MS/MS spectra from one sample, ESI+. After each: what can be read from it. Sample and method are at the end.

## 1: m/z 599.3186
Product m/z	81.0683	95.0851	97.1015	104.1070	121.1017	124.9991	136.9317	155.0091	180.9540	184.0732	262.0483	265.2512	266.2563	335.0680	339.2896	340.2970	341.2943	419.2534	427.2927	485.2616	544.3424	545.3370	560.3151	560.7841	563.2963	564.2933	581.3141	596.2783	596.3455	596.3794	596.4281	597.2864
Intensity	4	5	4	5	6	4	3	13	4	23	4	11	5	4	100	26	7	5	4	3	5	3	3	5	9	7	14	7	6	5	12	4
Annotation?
Ion C27H52O12P+, likely [M+H]+ of C27H51O12P; structure open. Likely class: Glycerophospholipids. tR 8.0 min.
Peak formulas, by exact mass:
  m/z 563.2963 C27H48O10P+
  m/z 419.2534 C21H40O6P+
  m/z 339.2896 C21H39O3+
  m/z 265.2512 C18H33O+
  m/z 184.0732 C9H12O4+•
  m/z 155.0091 C3H8O5P+
  m/z 121.1017 C9H13+
  m/z 95.0851 C7H11+

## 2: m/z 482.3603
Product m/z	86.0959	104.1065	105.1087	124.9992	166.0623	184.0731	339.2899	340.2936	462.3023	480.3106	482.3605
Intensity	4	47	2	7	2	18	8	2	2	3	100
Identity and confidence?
C24H52NO6P, seen as [M+H]+: LPC O-16:0. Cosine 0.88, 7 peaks. tR 8.0 min.
Peak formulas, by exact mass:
  m/z 482.3605 precursor
  m/z 184.0731 C5H15NO4P+
  m/z 124.9992 C2H6O4P+
  m/z 104.1065 C5H14NO+
  m/z 86.0959 C5H12N+

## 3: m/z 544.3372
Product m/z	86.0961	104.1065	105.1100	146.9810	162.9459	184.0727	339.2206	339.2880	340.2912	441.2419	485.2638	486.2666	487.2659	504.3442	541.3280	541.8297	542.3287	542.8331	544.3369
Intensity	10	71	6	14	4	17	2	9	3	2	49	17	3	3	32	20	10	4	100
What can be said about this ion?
Ion C26H52NNaO7P+, likely [M+Na]+ of C26H52NO7P; structure open. Likely class: Glycerophospholipids. tR 8.0 min.
Peak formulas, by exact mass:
  m/z 544.3369 precursor
  m/z 485.2638 C23H43NaO7P+
  m/z 339.2880 C21H39O3+
  m/z 146.9810 C2H5NaO4P+
  m/z 104.1065 C5H14NO+
  m/z 86.0961 C5H12N+

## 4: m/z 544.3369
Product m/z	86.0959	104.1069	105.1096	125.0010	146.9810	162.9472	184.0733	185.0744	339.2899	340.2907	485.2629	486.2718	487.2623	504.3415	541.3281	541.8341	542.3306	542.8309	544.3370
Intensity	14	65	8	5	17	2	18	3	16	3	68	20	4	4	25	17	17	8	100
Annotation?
Ion C26H52NNaO7P+, likely [M+Na]+ of C26H52NO7P; structure open. Likely class: Glycerophospholipids. tR 8.1 min.
Peak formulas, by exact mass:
  m/z 544.3370 precursor
  m/z 485.2629 C23H43NaO7P+
  m/z 339.2899 C21H39O3+
  m/z 146.9810 C2H5NaO4P+
  m/z 104.1069 C5H14NO+
  m/z 86.0959 C5H12N+

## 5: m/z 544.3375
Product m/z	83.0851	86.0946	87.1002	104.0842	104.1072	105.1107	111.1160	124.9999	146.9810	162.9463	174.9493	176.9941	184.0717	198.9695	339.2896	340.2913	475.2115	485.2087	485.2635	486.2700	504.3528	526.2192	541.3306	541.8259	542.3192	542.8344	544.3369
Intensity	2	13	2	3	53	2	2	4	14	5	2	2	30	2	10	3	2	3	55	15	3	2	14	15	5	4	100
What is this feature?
Ion C26H52NNaO7P+, likely [M+Na]+ of C26H52NO7P; structure open. Likely class: Glycerophospholipids. tR 8.0 min.
Peak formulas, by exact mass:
  m/z 544.3369 precursor
  m/z 485.2635 C23H43NaO7P+
  m/z 339.2896 C21H39O3+
  m/z 184.0717 C9H12O4+•
  m/z 146.9810 C2H5NaO4P+
  m/z 104.1072 C5H14NO+
  m/z 83.0851 C6H11+

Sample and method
Species: Homo sapiens
Mass spectrometer: maXis 4G
Study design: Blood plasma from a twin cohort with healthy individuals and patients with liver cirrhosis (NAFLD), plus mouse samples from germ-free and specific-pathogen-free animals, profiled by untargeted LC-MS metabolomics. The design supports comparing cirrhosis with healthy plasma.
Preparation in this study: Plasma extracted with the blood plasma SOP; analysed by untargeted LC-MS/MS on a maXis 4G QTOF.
Material: blood plasma
Clinical group: healthy
Project: Nobel twin study blood plasma
Keywords: blood, serum, twins, NAFLD, Cirrhosis
